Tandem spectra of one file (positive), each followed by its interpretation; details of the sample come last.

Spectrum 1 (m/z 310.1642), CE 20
252.094 206
251.092 999 C13H15O5+ (piece *CCOC(=O)C=Cc1cc(OC)c(O)c(OC)c1)
207.066 225 C11H11O4+ (piece *C(=O)C=Cc1cc(OC)c(O)c(OC)c1)
176.044 70
175.039 433
164.049 52
147.045 247 C9H7O2+ coumaroyl acylium
129.035 42
119.050 299 C8H7O+
Annotation: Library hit: Sinapine; C16H24NO5; [M]+; COc1cc(C=CC(=O)OCC[N+](C)(C)C)cc(OC)c1O. Stereochemistry is not determined. (Cinnamic acids and derivatives). It comes off at 0.3 min.

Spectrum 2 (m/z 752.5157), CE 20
752.519 180 C42H75NO8P+ (precursor)
184.074 999 C5H15NO4P+
Annotation: [M+H]+ of PC 34:5, C42H74NO8P (rule-based lipid annotation). Only the total of carbons and double bonds is known. It comes off at 3.6 min.

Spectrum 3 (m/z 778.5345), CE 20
778.533 200 C44H77NO8P+ (precursor)
185.074 93
184.074 999 C5H15NO4P+
Annotation: Lipid: PC 36:6 (C44H76NO8P, [M+H]+). Sum composition; the individual chains are not resolved. It comes off at 3.6 min.

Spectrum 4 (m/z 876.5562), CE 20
601.502 85 C35H69O7+
600.530 88
600.503 332
599.500 999
Annotation: Fragments are those of a phosphatidylinositol. Mass fits PI 36:4, C45H79O13P, as [M+NH4]+. It comes off at 3.7 min.

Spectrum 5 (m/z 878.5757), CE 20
603.517 115
602.526 385
601.520 999 C39H69O4+
Annotation: Ion formula C45H85NO13P+; adduct and structure open. Likely class: Glycerophospholipids. It comes off at 3.9 min.

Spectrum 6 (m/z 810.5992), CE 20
810.599 273 C46H85NO8P+ (precursor)
185.075 48
184.074 999 C5H15NO4P+
Annotation: [M+H]+ of PC 38:4, C46H84NO8P (rule-based lipid annotation). Only the total of carbons and double bonds is known. It comes off at 4.4 min.

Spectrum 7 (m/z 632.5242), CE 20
615.502 91 C39H67O5+ (NH3 lost)
597.486 258 C39H65O4+ (H2O + NH3 lost)
375.282 86
339.298 68
339.276 54
338.284 187 C24H36N+
338.262 123 C24H34O+•
337.276 999 C24H35N+•
336.270 138 C24H34N+
336.247 87
335.260 896
332.825 92
318.252 129
317.282 64 C22H37O+
263.236 129 C18H31O+
261.219 167
259.206 90 C18H27O+
243.209 165 C18H27+
190.175 147
180.141 235
173.128 55
163.148 84 C12H19+
161.125 53
145.104 103
137.140 79
137.130 57
135.120 113
133.103 115
131.089 209
125.108 71
124.121 64
123.118 59
121.099 90
119.075 125
109.103 111
107.086 157 C8H11+
Annotation: Ion formula C39H70NO5+; adduct and structure open. Likely class: Glycerolipids. It comes off at 4.7 min.

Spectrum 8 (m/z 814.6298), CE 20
814.632 298 C46H89NO8P+ (precursor)
185.072 40
184.074 999 C5H15NO4P+
Annotation: [M+H]+ of PC 38:2, C46H88NO8P (rule-based lipid annotation). It comes off at 5.0 min.

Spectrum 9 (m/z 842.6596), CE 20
842.659 230 C48H93NO8P+ (precursor)
646.591 43
185.077 125
184.073 999 C5H15NO4P+
Annotation: [M+H]+ of PC 40:2, C48H92NO8P (rule-based lipid annotation). It comes off at 5.4 min.

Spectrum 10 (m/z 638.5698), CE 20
604.545 88
604.523 44
603.530 347
340.292 192
339.289 999 C21H39O3+
135.115 45
Annotation: Lipid: DG 18:1_18:1 (C39H72O5, [M+NH4]+). Chain lengths come from the fragments; sn-positions and double-bond positions are open. It comes off at 5.7 min.

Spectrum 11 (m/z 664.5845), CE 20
630.580 73
630.544 147 C40H72NO4+ (CH6O lost)
629.546 569
369.976 48
368.321 236
367.318 717
365.283 45 C26H37O+
339.292 93
338.275 211
337.274 999 C21H37O3+
133.094 43
109.099 71
Annotation: Lipid: DG 18:2_20:1 (C41H74O5, [M+NH4]+). It comes off at 5.8 min.

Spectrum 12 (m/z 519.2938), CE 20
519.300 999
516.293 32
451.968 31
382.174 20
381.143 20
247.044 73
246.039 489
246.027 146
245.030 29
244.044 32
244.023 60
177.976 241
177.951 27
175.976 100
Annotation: Not annotated. It comes off at 6.1 min.

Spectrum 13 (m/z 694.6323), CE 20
661.602 92
660.634 71
660.599 347
659.597 813 C43H79O4+ (H2O + NH3 lost)
396.354 241
395.350 943 C25H47O3+
340.292 314
339.288 999 C21H39O3+
321.321 42
265.261 45
149.136 51
135.110 100
121.105 60
109.104 57
Annotation: Fragments are those of a diacylglycerol. Mass fits DG 18:1_22:1, C43H80O5, as [M+NH4]+. Chain lengths come from the fragments; sn-positions and double-bond positions are open. It comes off at 6.6 min.

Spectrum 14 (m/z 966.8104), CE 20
966.810 179 C61H108NO7+ (precursor)
950.793 91
949.782 110 C61H105O7+ (NH3 lost)
933.787 94
932.776 177
931.773 351 C61H103O6+ (H2O + NH3 lost)
857.135 70
672.576 127 C39H78NO7+
672.537 163
671.562 400 C43H75O5+
657.587 107
657.559 54
656.571 488
655.566 999 C43H75O4+
654.551 56
653.561 68
653.535 78 C39H73O7+
613.494 58
613.468 50
612.484 146 C35H66NO7+
612.450 165
611.467 584 C39H63O5+
594.454 58 C38H60NO4+
593.455 87 C39H61O4+
395.352 65 C25H47O3+
277.216 157 C18H29O2+
259.207 164 C18H27O+
241.191 94
187.146 55
173.133 50 C13H17+
159.115 70
149.133 67 C11H17+
135.118 82 C10H15+
122.098 80
121.106 49
119.086 69 C9H11+
Annotation: Ion formula probably C61H108NO7+. It comes off at 7.7 min.

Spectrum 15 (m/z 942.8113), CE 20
942.804 244 C59H108NO7+ (precursor)
926.812 84
926.767 107
925.787 150 C59H105O7+ (NH3 lost)
908.769 193
907.766 423
672.575 110 C39H78NO7+
671.550 282 C42H73NO5+•
669.540 107
645.543 80 C41H73O5+
644.521 160
643.530 611 C41H71O5+
633.572 179
632.566 684
631.567 999 C41H75O4+
625.500 98
616.503 537 C39H68O5+•
615.498 902 C39H67O5+
598.501 82 C35H68NO6+
597.497 157
597.457 138 C34H63NO7+•
588.477 80
587.470 250 C37H63O5+
585.484 100
557.444 104
277.216 155 C18H29O2+
260.213 97
259.204 558
223.114 108
219.173 139
187.150 170
185.136 71
135.112 189
123.118 70 C9H15+
121.102 122 C9H13+
109.101 78 C8H13+
Annotation: Ion formula C59H108NO7+; adduct and structure open. Likely class: Glycerolipids. It comes off at 7.9 min.

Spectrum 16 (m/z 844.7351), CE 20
844.734 599 C53H98NO6+ (precursor)
828.716 124 C53H96O6+•
827.718 220
810.718 185
656.565 83 C42H74NO4+
655.562 58 C43H75O4+
601.523 66 C39H69O4+
600.505 82
599.509 130
577.511 139
575.524 151 C34H71O6+
575.494 444 C36H65NO4+•
574.513 68
574.482 245
573.507 194 C34H69O6+
573.479 625
572.728 94
572.469 406 C36H62NO4+
571.471 999 C37H63O4+
551.501 73 C35H67O4+
550.508 202 C39H66O+•
550.483 220 C34H64NO4+
549.487 845 C35H65O4+
548.461 91
547.466 335
545.453 125
517.434 144
317.252 105
261.222 284 C18H29O+
236.177 68
149.143 90
137.136 67
135.119 61
133.102 91 C10H13+
125.129 63
109.099 74
Annotation: Ion formula C53H98NO6+; adduct and structure open. Likely class: Glycerolipids. It comes off at 8.1 min.

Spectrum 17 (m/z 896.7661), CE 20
896.767 359 C57H102NO6+ (precursor)
880.742 148 C56H98NO6+ (CH4 lost)
880.707 46
879.772 61
879.733 221
603.527 47
602.519 330
601.517 663 C39H69O4+
600.503 419
599.500 999 C39H67O4+
598.488 252
597.486 577 C39H65O4+
339.292 42
337.269 43
265.260 55
263.238 63 C18H31O+
261.222 105 C18H29O+
135.119 54
123.119 40
121.103 76
Annotation: Ion formula C57H102NO6+; adduct and structure open. Likely class: Glycerolipids. It comes off at 8.3 min.

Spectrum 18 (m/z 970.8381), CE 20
970.835 216 C61H112NO7+ (precursor)
954.832 47
953.816 100 C61H109O7+ (NH3 lost)
937.804 91
936.806 159 C60H106NO6+ (CH6O lost)
935.801 216 C61H107O6+ (H2O + NH3 lost)
673.572 72
672.573 224 C43H76O5+•
672.549 137
671.559 497 C43H75O5+
661.605 87
660.596 527 C42H78NO4+
659.594 999 C43H79O4+
654.550 78
653.546 121
644.531 119
643.535 288
616.510 182
616.480 124
615.494 709
613.527 72
598.484 67 C38H64NO4+
597.504 57
597.485 108 C39H65O4+
395.353 56 C25H47O3+
277.214 132
265.252 42 C18H33O+
260.210 55
259.205 283 C18H27O+
241.197 78 C18H25+
161.136 44
149.136 45
147.120 86
145.100 47 C11H13+
135.117 69 C10H15+
121.101 60 C9H13+
Annotation: Ion formula C61H112NO7+; adduct and structure open. Likely class: Glycerolipids. It comes off at 8.3 min.

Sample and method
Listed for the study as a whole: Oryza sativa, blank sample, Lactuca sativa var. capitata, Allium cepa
MS platform: Waters Xevo G2 Q-Tof
Run details: organism: Brassica napus; tissue: seed
Dataset: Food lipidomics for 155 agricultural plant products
